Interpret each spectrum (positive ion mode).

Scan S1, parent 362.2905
MZ:81.0700, h:101, id:C6H9+; MZ:83.0856, h:35; MZ:93.0700, h:63, id:C7H9+; MZ:95.0855, h:321, id:C7H11+; MZ:97.1011, h:63, id:C7H13+;
MZ:101.0596, h:34; MZ:109.1012, h:191, id:C8H13+; MZ:111.0804, h:35; MZ:115.1117, h:344, id:C7H15O+; MZ:117.0910, h:125, id:C6H13O2+;
MZ:119.0856, h:112, id:C9H11+; MZ:123.1168, h:54, id:C9H15+; MZ:137.0960, h:164, id:C9H13O+; MZ:155.1066, h:999, id:C9H15O2+; MZ:173.1536, h:514, id:C10H21O2+;
MZ:191.1642, h:79, id:C10H23O3+; MZ:213.1485, h:820; MZ:321.2253, h:60
Assignment: C19H40NO5+; most likely C19H36O5 as [M+NH4]+. No structure assigned. It comes off at 10.8 min.

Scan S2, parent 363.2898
MZ:95.0855, h:36; MZ:107.0856, h:38; MZ:119.0856, h:38; MZ:121.1009, h:32; MZ:133.1015, h:52, id:C10H13+;
MZ:135.0805, h:31; MZ:135.1169, h:46, id:C10H15+; MZ:147.1168, h:27; MZ:163.1478, h:24; MZ:175.1479, h:40;
MZ:177.1276, h:29; MZ:179.1426, h:28; MZ:189.1644, h:25; MZ:191.1432, h:67, id:C13H19O+; MZ:203.1797, h:34;
MZ:235.1696, h:57, id:C15H23O2+; MZ:303.2685, h:171, id:C21H35O+ loss of C2H4O2; MZ:331.2633, h:999, id:C22H35O2+ loss of CH4O
Assignment: The ion is C23H39O3+. It comes off at 11.4 min.

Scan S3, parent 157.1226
MZ:79.0545, h:316, id:C6H7+ loss of C3H10O2; MZ:81.0701, h:889, id:C6H9+ loss of C3H8O2; MZ:83.0493, h:244, id:C5H7O+ loss of C4H10O; MZ:83.0857, h:45, id:C6H11+ loss of C3H6O2; MZ:85.0649, h:49, id:C5H9O+ loss of C4H8O;
MZ:87.0442, h:29; MZ:91.0545, h:26; MZ:93.0700, h:876, id:C7H9+ loss of C2H8O2; MZ:95.0856, h:644, id:C7H11+ loss of C2H6O2; MZ:97.0649, h:539, id:C6H9O+ loss of C3H8O;
MZ:97.1012, h:979, id:C7H13+ loss of C2H4O2; MZ:99.0805, h:26; MZ:101.0597, h:65, id:C5H9O2+ loss of C4H8; MZ:111.1169, h:284, id:C8H15+ loss of CH2O2; MZ:115.1118, h:37;
MZ:121.1012, h:999, id:C9H13+ loss of 2 H2O; MZ:139.1118, h:983, id:C9H15O+ loss of H2O; MZ:157.1222, h:45, id:C9H17O2+ precursor
Assignment: C9H17O2+; most likely C9H16O2 as [M+H]+. No structure assigned. Class: Lactones. It comes off at 8.6 min.
Ranked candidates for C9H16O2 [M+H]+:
- Delta-nonalactone, CCCCC1CCCC(=O)O1 (31%)
- -Nonanolactone, CCCCCC1CCC(=O)O1 (10%)
- 3-Methyl-4-octanolide, CCCCC1OC(=O)CC1C (3%)
- something else (56%)

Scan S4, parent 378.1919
MZ:83.0494, h:29; MZ:91.0543, h:52, id:C7H7+; MZ:107.0491, h:44, id:C7H7O+; MZ:109.0285, h:160, id:C6H5O2+; MZ:109.0648, h:111, id:C7H9O+;
MZ:111.0441, h:194, id:C6H7O2+; MZ:115.0754, h:61, id:C6H11O2+; MZ:129.0548, h:36; MZ:135.0441, h:106, id:C8H7O2+; MZ:137.0598, h:999, id:C8H9O2+;
MZ:143.0703, h:80, id:C7H11O3+; MZ:161.0810, h:27; MZ:163.0754, h:401, id:C10H11O2+; MZ:181.0860, h:169, id:C10H13O3+; MZ:201.1121, h:727, id:C10H17O4+;
MZ:225.1120, h:110, id:C12H17O4+; MZ:361.1650, h:64, id:C20H25O6+ loss of NH3; MZ:378.1926, h:136, id:C20H28NO6+ precursor
Assignment: C20H28NO6+; most likely C20H24O6 as [M+NH4]+. No structure assigned. It comes off at 9.2 min.
Ranked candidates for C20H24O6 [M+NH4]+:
- Dibenzo-18-crown-6, c1ccc2c(c1)OCCOCCOc1ccccc1OCCOCCO2 (10%)
- something else (90%)

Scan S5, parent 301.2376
MZ:81.0701, h:142, id:C6H9+; MZ:83.0857, h:380, id:C6H11+; MZ:95.0857, h:180, id:C7H11+; MZ:97.1014, h:180, id:C7H13+; MZ:101.0598, h:572, id:C5H9O2+;
MZ:109.1013, h:136, id:C8H13+; MZ:111.0442, h:632, id:C6H7O2+; MZ:111.0806, h:273, id:C7H11O+; MZ:111.1169, h:117, id:C8H15+; MZ:121.1013, h:102, id:C9H13+;
MZ:129.0546, h:999, id:C6H9O3+; MZ:135.1166, h:164, id:C10H15+; MZ:147.0652, h:831, id:C6H11O4+; MZ:157.0865, h:130, id:C8H13O3+; MZ:171.1019, h:272, id:C9H15O3+;
MZ:189.1121, h:604, id:C9H17O4+; MZ:283.2061, h:128; MZ:287.2219, h:127, id:C16H31O4+ loss of CH2
Assignment: C17H33O4+; most likely C17H32O4 as [M+H]+. No structure assigned. Class: Fatty Acyls. It comes off at 11.0 min.

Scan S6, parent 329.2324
MZ:79.0544, h:10; MZ:81.0700, h:15; MZ:83.0856, h:18; MZ:93.0699, h:86, id:C7H9+; MZ:95.0855, h:20;
MZ:107.0857, h:10; MZ:109.1011, h:12; MZ:111.0804, h:85, id:C7H11O+; MZ:115.0390, h:21; MZ:121.0647, h:70, id:C8H9O+;
MZ:121.1012, h:12; MZ:139.0752, h:850, id:C8H11O2+; MZ:153.0910, h:46, id:C9H13O2+; MZ:167.0702, h:999, id:C9H11O3+; MZ:185.0807, h:67, id:C9H13O4+;
MZ:199.0963, h:125, id:C10H15O4+; MZ:297.1807, h:14
Assignment: C18H33O5+; most likely C18H32O5 as [M+H]+. No structure assigned. It comes off at 10.6 min.

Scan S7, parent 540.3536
MZ:81.0701, h:225, id:C6H9+; MZ:85.1014, h:292, id:C6H13+; MZ:89.0599, h:791; MZ:95.0854, h:345, id:C7H11+; MZ:97.0648, h:197, id:C6H9O+;
MZ:107.0856, h:159, id:C8H11+; MZ:109.1013, h:229, id:C8H13+; MZ:111.1166, h:262, id:C8H15+; MZ:117.0547, h:999, id:C5H9O3+; MZ:121.1010, h:182, id:C9H13+;
MZ:133.0862, h:319; MZ:133.1015, h:279, id:C10H13+; MZ:169.0860, h:143, id:C9H13O3+; MZ:177.1116, h:143; MZ:276.2331, h:196, id:C18H30NO+;
MZ:473.2058, h:368; MZ:508.3270, h:450, id:C28H46NO7+ loss of CH4O; MZ:522.3447, h:369
Assignment: Ion formula probably C29H50NO8+. It comes off at 11.1 min.

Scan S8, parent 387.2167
MZ:81.0703, h:9; MZ:83.0860, h:10; MZ:91.0545, h:11; MZ:95.0857, h:10; MZ:105.0701, h:10;
MZ:107.0858, h:11; MZ:111.0442, h:12; MZ:111.0807, h:12; MZ:123.0805, h:11; MZ:151.1117, h:98, id:C10H15O+;
MZ:157.1012, h:12; MZ:159.1167, h:10; MZ:179.1066, h:104, id:C11H15O2+; MZ:180.1145, h:567, id:C11H16O2+•; MZ:181.1222, h:44, id:C11H17O2+;
MZ:207.1014, h:41, id:C12H15O3+; MZ:213.1459, h:40; MZ:387.2163, h:999, id:C23H31O5+ precursor
Assignment: The ion is C23H31O5+. It comes off at 8.6 min.

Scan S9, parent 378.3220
MZ:83.0857, h:21; MZ:89.0598, h:94; MZ:101.0961, h:37; MZ:107.0703, h:116, id:C4H11O3+; MZ:111.1169, h:999, id:C8H15+;
MZ:115.0754, h:97, id:C6H11O2+; MZ:163.1330, h:317, id:C8H19O3+; MZ:199.1692, h:41, id:C12H23O2+
Assignment: C20H44NO5+; most likely C20H40O5 as [M+NH4]+. No structure assigned. It comes off at 11.0 min.

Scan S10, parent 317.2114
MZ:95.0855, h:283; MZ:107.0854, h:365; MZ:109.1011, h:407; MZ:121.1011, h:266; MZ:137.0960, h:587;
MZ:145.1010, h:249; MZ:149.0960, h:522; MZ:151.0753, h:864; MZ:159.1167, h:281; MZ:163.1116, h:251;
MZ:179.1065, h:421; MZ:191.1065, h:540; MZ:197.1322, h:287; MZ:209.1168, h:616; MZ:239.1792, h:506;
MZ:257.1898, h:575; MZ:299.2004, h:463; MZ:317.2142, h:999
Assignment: Unassigned. It comes off at 10.4 min.

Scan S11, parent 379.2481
MZ:81.0701, h:190, id:C6H9+; MZ:95.0855, h:259, id:C7H11+; MZ:105.0699, h:215, id:C8H9+; MZ:107.0855, h:273, id:C8H11+; MZ:109.1012, h:167, id:C8H13+;
MZ:119.0855, h:315, id:C9H11+; MZ:121.1011, h:188, id:C9H13+; MZ:145.1012, h:185, id:C11H13+; MZ:147.1168, h:461, id:C11H15+; MZ:159.1169, h:225, id:C12H15+;
MZ:165.1274, h:763, id:C11H17O+; MZ:215.1796, h:232, id:C16H23+; MZ:229.1587, h:182, id:C16H21O+; MZ:241.1587, h:300; MZ:259.1695, h:202, id:C17H23O2+;
MZ:273.2212, h:195, id:C19H29O+; MZ:283.2055, h:219, id:C20H27O+ loss of C2H8O4; MZ:301.2162, h:999, id:C20H29O2+ loss of C2H6O3
Assignment: C22H35O5+; most likely C22H34O5 as [M+H]+. No structure assigned. It comes off at 9.7 min.

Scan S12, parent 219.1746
MZ:105.0699, h:42, id:C8H9+; MZ:107.0858, h:28, id:C8H11+; MZ:119.0857, h:38, id:C9H11+; MZ:121.1011, h:33, id:C9H13+ loss of C6H10O; MZ:131.0856, h:40, id:C10H11+ loss of C5H12O;
MZ:133.1013, h:39, id:C10H13+ loss of C5H10O; MZ:145.1013, h:57, id:C11H13+ loss of C4H10O; MZ:159.0806, h:50; MZ:159.1171, h:77, id:C12H15+ loss of C3H8O; MZ:163.0753, h:47;
MZ:164.0836, h:52; MZ:173.0962, h:35; MZ:173.1329, h:42, id:C13H17+ loss of C2H6O; MZ:177.0911, h:200; MZ:191.1062, h:34;
MZ:201.1275, h:47; MZ:203.1432, h:253, id:C14H19O+ loss of CH4; MZ:219.1742, h:999, id:C15H23O+ precursor
Assignment: The ion is C15H23O+. It comes off at 8.7 min.

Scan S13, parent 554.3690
MZ:81.0700, h:73, id:C6H9+; MZ:95.0854, h:195, id:C7H11+; MZ:97.0648, h:170, id:C6H9O+; MZ:97.1010, h:51, id:C7H13+; MZ:107.0857, h:49, id:C8H11+;
MZ:109.1012, h:92, id:C8H13+; MZ:111.0804, h:54, id:C7H11O+; MZ:114.0548, h:85, id:C5H8NO2+; MZ:116.0706, h:45, id:C5H10NO2+; MZ:121.1009, h:40, id:C9H13+;
MZ:123.0806, h:66, id:C8H11O+; MZ:179.1790, h:84, id:C13H23+; MZ:189.1637, h:59, id:C14H21+; MZ:207.1743, h:87, id:C14H23O+; MZ:276.2322, h:264, id:C18H30NO+;
MZ:314.1598, h:198, id:C15H24NO6+; MZ:316.1751, h:245, id:C15H26NO6+; MZ:522.3424, h:999, id:C29H48NO7+ loss of CH4O
Assignment: C30H52NO8+; most likely C30H51NO8 as [M+H]+. No structure assigned. Class: Peptidomimetics. It comes off at 11.4 min.

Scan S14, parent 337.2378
MZ:81.0701, h:209, id:C6H9+; MZ:93.0699, h:300, id:C7H9+; MZ:95.0855, h:232, id:C7H11+; MZ:105.0699, h:219, id:C8H9+; MZ:107.0855, h:350, id:C8H11+;
MZ:109.1012, h:216, id:C8H13+; MZ:119.0856, h:317, id:C9H11+; MZ:121.1012, h:418, id:C9H13+; MZ:125.0962, h:143, id:C8H13O+; MZ:131.0856, h:160, id:C10H11+;
MZ:133.1012, h:175, id:C10H13+; MZ:147.1169, h:203, id:C11H15+; MZ:149.1326, h:999, id:C11H17+; MZ:151.1119, h:119, id:C10H15O+; MZ:165.1275, h:225, id:C11H17O+;
MZ:167.1429, h:146, id:C11H19O+; MZ:171.1016, h:250, id:C9H15O3+; MZ:173.1326, h:293, id:C13H17+
Assignment: The ion is C20H33O4+. It comes off at 8.8 min.

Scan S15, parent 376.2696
MZ:81.0700, h:64, id:C6H9+; MZ:83.0493, h:78, id:C5H7O+; MZ:83.0856, h:63, id:C6H11+; MZ:95.0855, h:90, id:C7H11+; MZ:97.0648, h:78, id:C6H9O+;
MZ:97.1012, h:53, id:C7H13+; MZ:101.0597, h:78, id:C5H9O2+; MZ:109.1011, h:64, id:C8H13+; MZ:111.0440, h:715, id:C6H7O2+; MZ:111.1168, h:969, id:C8H15+;
MZ:115.0753, h:366, id:C6H11O2+; MZ:129.0545, h:241, id:C6H9O3+; MZ:143.0702, h:820, id:C7H11O3+; MZ:149.1324, h:86, id:C11H17+; MZ:161.0808, h:999, id:C7H13O4+;
MZ:167.1429, h:76, id:C11H19O+; MZ:199.1690, h:178, id:C12H23O2+; MZ:271.1901, h:138, id:C15H27O4+
Assignment: C19H38NO6+; most likely C19H34O6 as [M+NH4]+. No structure assigned. It comes off at 10.6 min.

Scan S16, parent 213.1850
MZ:79.0544, h:78, id:C6H7+; MZ:81.0700, h:382, id:C6H9+; MZ:83.0856, h:454, id:C6H11+; MZ:85.0649, h:49, id:C5H9O+; MZ:93.0699, h:208, id:C7H9+;
MZ:95.0855, h:240, id:C7H11+; MZ:97.0648, h:206, id:C6H9O+; MZ:97.1012, h:418, id:C7H13+; MZ:107.0855, h:450, id:C8H11+; MZ:109.1012, h:87, id:C8H13+;
MZ:111.0804, h:146, id:C7H11O+; MZ:121.1011, h:359; MZ:123.1167, h:77, id:C9H15+ loss of C4H10O2; MZ:125.0960, h:95, id:C8H13O+ loss of C5H12O; MZ:135.1167, h:123, id:C10H15+ loss of C3H10O2;
MZ:163.1481, h:999, id:C12H19+ loss of CH6O2; MZ:181.1586, h:393, id:C12H21O+ loss of CH4O; MZ:213.1846, h:48, id:C13H25O2+ precursor
Assignment: The ion is C13H25O2+. It comes off at 10.7 min.
Ranked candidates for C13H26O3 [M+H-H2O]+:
- methyl 5-hydroxydodecanoate, CCCCCCCC(O)CCCC(=O)OC (7%)
- methyl 10-hydroxydodecanoate, CCC(O)CCCCCCCCC(=O)OC (5%)
- methyl 4-hydroxydodecanoate, CCCCCCCCC(O)CCC(=O)OC (3%)
- something else (85%)

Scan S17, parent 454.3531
MZ:91.0544, h:41, id:C7H7+; MZ:95.0857, h:27; MZ:105.0700, h:27; MZ:107.0856, h:29; MZ:109.1015, h:33;
MZ:111.0805, h:135, id:C7H11O+; MZ:111.1169, h:34; MZ:119.0855, h:52, id:C9H11+; MZ:121.1010, h:27; MZ:133.1008, h:32;
MZ:135.1162, h:32; MZ:159.1170, h:32; MZ:175.1483, h:39; MZ:191.1429, h:246, id:C13H19O+; MZ:195.1378, h:42, id:C12H19O2+;
MZ:203.1429, h:107, id:C14H19O+; MZ:221.1536, h:999, id:C14H21O2+; MZ:247.2058, h:163, id:C17H27O+
Assignment: Ion formula probably C26H48NO5+. It comes off at 11.5 min.

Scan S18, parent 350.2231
MZ:83.0857, h:8; MZ:95.0856, h:5; MZ:100.1121, h:294, id:C6H14N+; MZ:101.0597, h:5; MZ:106.0652, h:23, id:C7H8N+;
MZ:115.0389, h:7; MZ:129.0544, h:7; MZ:157.0496, h:19; MZ:223.1231, h:203, id:C15H15N2+; MZ:258.1129, h:8;
MZ:287.1668, h:5; MZ:315.1584, h:9; MZ:318.1343, h:11; MZ:333.1692, h:8; MZ:350.2226, h:999, id:C22H28N3O+ precursor
Assignment: Ion formula probably C22H28N3O+. It comes off at 8.6 min.

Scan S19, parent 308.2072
MZ:89.0598, h:249, id:C4H9O2+; MZ:97.1014, h:38; MZ:99.0441, h:237, id:C5H7O2+; MZ:101.0598, h:642, id:C5H9O2+; MZ:107.0702, h:27;
MZ:107.0857, h:31; MZ:117.0546, h:318, id:C5H9O3+; MZ:125.0961, h:58, id:C8H13O+; MZ:129.0546, h:999, id:C6H9O3+; MZ:135.0648, h:38;
MZ:135.1167, h:26; MZ:145.1223, h:324, id:C8H17O2+; MZ:171.1385, h:48, id:C10H19O2+; MZ:173.0809, h:817; MZ:248.1305, h:30;
MZ:259.1902, h:38; MZ:277.1651, h:40, id:C13H25O6+ loss of CH5N; MZ:291.1549, h:33
Assignment: C14H30NO6+; most likely C14H26O6 as [M+NH4]+. No structure assigned. It comes off at 8.8 min.
Ranked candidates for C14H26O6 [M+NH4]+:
- CCCCOCCOCCOC(=O)CCCC(=O)OC (in silico) (14%)
- 6-[2-(2-butoxyethoxy)ethoxy]-6-oxohexanoic acid, CCCCOCCOCCOC(=O)CCCCC(=O)O (5%)
- something else (81%)

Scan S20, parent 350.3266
MZ:81.0700, h:13; MZ:83.0857, h:20; MZ:85.1013, h:597, id:C6H13+; MZ:87.0441, h:45, id:C4H7O2+; MZ:89.0597, h:724;
MZ:95.0856, h:17; MZ:97.1012, h:18; MZ:99.1168, h:52, id:C7H15+; MZ:107.0703, h:50, id:C4H11O3+; MZ:111.1168, h:24;
MZ:113.1324, h:38; MZ:117.0546, h:31; MZ:127.1482, h:17; MZ:133.0858, h:236; MZ:135.1167, h:12;
MZ:151.0965, h:999, id:C6H15O4+; MZ:309.2263, h:38; MZ:333.3000, h:243, id:C19H41O4+ loss of NH3
Assignment: C19H44NO4+; most likely C19H40O4 as [M+NH4]+. No structure assigned. Class: Organooxygen compounds. It comes off at 10.9 min.
Ranked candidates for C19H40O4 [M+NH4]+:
- 2-[2-(2-tridecoxyethoxy)ethoxy]ethanol, CCCCCCCCCCCCCOCCOCCOCCO (46%)
- 2-[2-[2-(11-methyldodecoxy)ethoxy]ethoxy]ethanol, CC(C)CCCCCCCCCCOCCOCCOCCO (5%)
- CCCCCCCCCCCCOCCCOCCOCCO (in silico) (3%)
- something else (46%)

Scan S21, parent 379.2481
MZ:81.0701, h:346, id:C6H9+; MZ:93.0699, h:311, id:C7H9+; MZ:95.0857, h:454, id:C7H11+; MZ:105.0699, h:510, id:C8H9+; MZ:107.0856, h:627, id:C8H11+;
MZ:109.1014, h:391, id:C8H13+; MZ:119.0856, h:388, id:C9H11+; MZ:121.1013, h:339, id:C9H13+; MZ:133.1014, h:314, id:C10H13+; MZ:135.0806, h:290, id:C9H11O+;
MZ:137.0962, h:439, id:C9H13O+; MZ:147.1169, h:865, id:C11H15+; MZ:159.1172, h:289, id:C12H15+; MZ:165.1276, h:943, id:C11H17O+; MZ:175.1118, h:450, id:C12H15O+;
MZ:273.2204, h:299, id:C19H29O+; MZ:283.2065, h:296, id:C20H27O+ loss of C2H8O4; MZ:301.2157, h:999, id:C20H29O2+ loss of C2H6O3
Assignment: C22H35O5+; most likely C22H34O5 as [M+H]+. No structure assigned. It comes off at 10.1 min.

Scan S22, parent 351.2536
MZ:81.0701, h:44, id:C6H9+; MZ:95.0855, h:47, id:C7H11+; MZ:107.0855, h:31; MZ:109.1014, h:67, id:C8H13+; MZ:111.1167, h:38;
MZ:115.1115, h:41, id:C7H15O+; MZ:119.0859, h:37; MZ:121.1015, h:34; MZ:123.1169, h:40; MZ:135.1171, h:25;
MZ:137.1323, h:27; MZ:145.1011, h:28; MZ:161.0962, h:788, id:C11H13O+; MZ:163.1476, h:26; MZ:173.1548, h:27;
MZ:219.1381, h:999, id:C14H19O2+; MZ:235.1695, h:24; MZ:301.2890, h:32
Assignment: Ion formula probably C21H35O4+. It comes off at 11.2 min.

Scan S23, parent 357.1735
MZ:85.1014, h:39; MZ:104.0618, h:66; MZ:131.0854, h:68, id:C10H11+; MZ:145.1014, h:78, id:C11H13+; MZ:159.1166, h:65, id:C12H15+;
MZ:167.0167, h:40, id:C8H7O2S+; MZ:171.0110, h:236, id:C7H7O3S+; MZ:185.0267, h:999, id:C8H9O3S+; MZ:195.0472, h:50, id:C10H11O2S+; MZ:199.0422, h:260, id:C9H11O3S+;
MZ:209.0634, h:42, id:C11H13O2S+; MZ:213.0579, h:170, id:C10H13O3S+; MZ:227.0729, h:86, id:C11H15O3S+; MZ:241.0893, h:96, id:C12H17O3S+; MZ:254.2109, h:44;
MZ:254.2488, h:40; MZ:325.1471, h:77, id:C17H25O4S+ loss of CH4O; MZ:343.1576, h:397, id:C17H27O5S+ loss of CH2
Assignment: C18H29O5S+; most likely C18H28O5S as [M+H]+. No structure assigned. It comes off at 9.0 min.

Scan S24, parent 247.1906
MZ:75.0443, h:53, id:C3H7O2+; MZ:85.1013, h:40, id:C6H13+; MZ:89.0597, h:90, id:C4H9O2+; MZ:91.0390, h:10; MZ:103.0389, h:656, id:C4H7O3+;
MZ:107.0702, h:60, id:C4H11O3+; MZ:117.0546, h:999, id:C5H9O3+; MZ:135.0651, h:400, id:C5H11O4+; MZ:159.1168, h:11
Assignment: C13H27O4+; most likely C13H26O4 as [M+H]+. No structure assigned. It comes off at 10.4 min.

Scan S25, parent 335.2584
MZ:81.0701, h:62, id:C6H9+; MZ:95.0855, h:75, id:C7H11+; MZ:107.0856, h:118, id:C8H11+; MZ:109.1013, h:54, id:C8H13+; MZ:119.0856, h:59, id:C9H11+;
MZ:121.1011, h:49, id:C9H13+; MZ:133.1013, h:41, id:C10H13+; MZ:135.0805, h:45, id:C9H11O+; MZ:149.0963, h:42, id:C10H13O+; MZ:161.1326, h:36;
MZ:175.1482, h:45, id:C13H19+; MZ:177.1273, h:38; MZ:179.1432, h:50, id:C12H19O+; MZ:191.1431, h:78, id:C13H19O+; MZ:275.2371, h:187, id:C19H31O+ loss of C2H4O2;
MZ:285.2215, h:53, id:C20H29O+ loss of CH6O2; MZ:285.2575, h:38; MZ:303.2320, h:999, id:C20H31O2+ loss of CH4O
Assignment: C21H35O3+; most likely C21H34O3 as [M+H]+. No structure assigned. It comes off at 11.0 min.

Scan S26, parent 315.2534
MZ:79.0544, h:29; MZ:81.0701, h:25; MZ:83.0857, h:82, id:C6H11+; MZ:93.0700, h:34; MZ:97.1013, h:363, id:C7H13+;
MZ:107.0856, h:155, id:C8H11+; MZ:109.1015, h:15; MZ:111.0804, h:14; MZ:125.0962, h:579, id:C8H13O+; MZ:135.0805, h:144, id:C9H11O+;
MZ:143.1068, h:11; MZ:153.0910, h:152, id:C9H13O2+; MZ:157.1225, h:61, id:C9H17O2+; MZ:167.1065, h:10; MZ:171.1016, h:45, id:C9H15O3+;
MZ:185.1173, h:60, id:C10H17O3+; MZ:189.1122, h:88, id:C9H17O4+; MZ:203.1278, h:999, id:C10H19O4+
Assignment: C18H35O4+; most likely C18H34O4 as [M+H]+. No structure assigned. Class: Fatty Acyls. It comes off at 11.2 min.

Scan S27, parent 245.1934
MZ:77.0058, h:66, id:C2H5OS+; MZ:81.0701, h:47, id:C6H9+; MZ:83.0856, h:145, id:C6H11+; MZ:85.1013, h:30, id:C6H13+; MZ:87.0264, h:48, id:C4H7S+;
MZ:91.0212, h:30, id:C3H7OS+; MZ:95.0856, h:44, id:C7H11+; MZ:97.1012, h:106, id:C7H13+; MZ:101.0420, h:30, id:C5H9S+; MZ:105.0369, h:36, id:C4H9OS+;
MZ:109.1012, h:33, id:C8H13+; MZ:111.1168, h:49, id:C8H15+; MZ:115.0576, h:33, id:C6H11S+; MZ:119.0526, h:33, id:C5H11OS+; MZ:129.0731, h:20, id:C7H13S+;
MZ:133.0681, h:35, id:C6H13OS+; MZ:147.0837, h:30, id:C7H15OS+ loss of C7H14; MZ:245.1934, h:999, id:C14H29OS+ precursor
Assignment: C14H29OS+; most likely C14H28OS as [M+H]+. No structure assigned. It comes off at 10.3 min.

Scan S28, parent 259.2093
MZ:77.0058, h:78, id:C2H5OS+; MZ:81.0700, h:65, id:C6H9+; MZ:83.0857, h:200, id:C6H11+; MZ:85.1013, h:66, id:C6H13+; MZ:91.0212, h:43, id:C3H7OS+;
MZ:95.0855, h:70, id:C7H11+; MZ:97.1012, h:176, id:C7H13+; MZ:105.0369, h:47, id:C4H9OS+; MZ:109.1012, h:52, id:C8H13+; MZ:111.1168, h:72, id:C8H15+;
MZ:119.0525, h:37, id:C5H11OS+; MZ:121.1011, h:41, id:C9H13+; MZ:133.0681, h:62, id:C6H13OS+; MZ:135.1167, h:45, id:C10H15+; MZ:147.0837, h:38, id:C7H15OS+;
MZ:149.1324, h:46; MZ:191.1794, h:65, id:C14H23+ loss of CH8OS; MZ:259.2090, h:999, id:C15H31OS+ precursor
Assignment: C15H31OS+; most likely C15H30OS as [M+H]+. No structure assigned. It comes off at 10.4 min.

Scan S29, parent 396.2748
MZ:81.0701, h:127, id:C6H9+; MZ:95.0856, h:170, id:C7H11+; MZ:105.0699, h:213, id:C8H9+; MZ:107.0856, h:205, id:C8H11+; MZ:109.1012, h:164, id:C8H13+;
MZ:119.0856, h:120, id:C9H11+; MZ:137.0961, h:281, id:C9H13O+; MZ:147.1168, h:524, id:C11H15+; MZ:149.0961, h:135, id:C10H13O+; MZ:149.1324, h:139, id:C11H17+;
MZ:163.1118, h:119, id:C11H15O+; MZ:165.1275, h:835, id:C11H17O+; MZ:215.1797, h:142, id:C16H23+; MZ:233.1901, h:117, id:C16H25O+; MZ:273.2213, h:304, id:C19H29O+;
MZ:283.2057, h:180, id:C20H27O+; MZ:301.2163, h:999, id:C20H29O2+ loss of C2H9NO3; MZ:378.3157, h:124
Assignment: The ion is C22H38NO5+. It comes off at 10.1 min.

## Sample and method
Source given for the study: environmental samples
Mass spectrometer: Q Exactive
Study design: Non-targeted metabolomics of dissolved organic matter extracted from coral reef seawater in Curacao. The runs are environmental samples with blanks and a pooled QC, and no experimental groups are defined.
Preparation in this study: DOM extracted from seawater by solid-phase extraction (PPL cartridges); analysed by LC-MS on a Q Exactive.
Sample metadata: setting: coral reef; material: coral reef seawater dissolved organic matter; extract: solid-phase extraction (PPL); method: Q Exactive LC-MS
Data set: DOM - Curacao Coral Reef
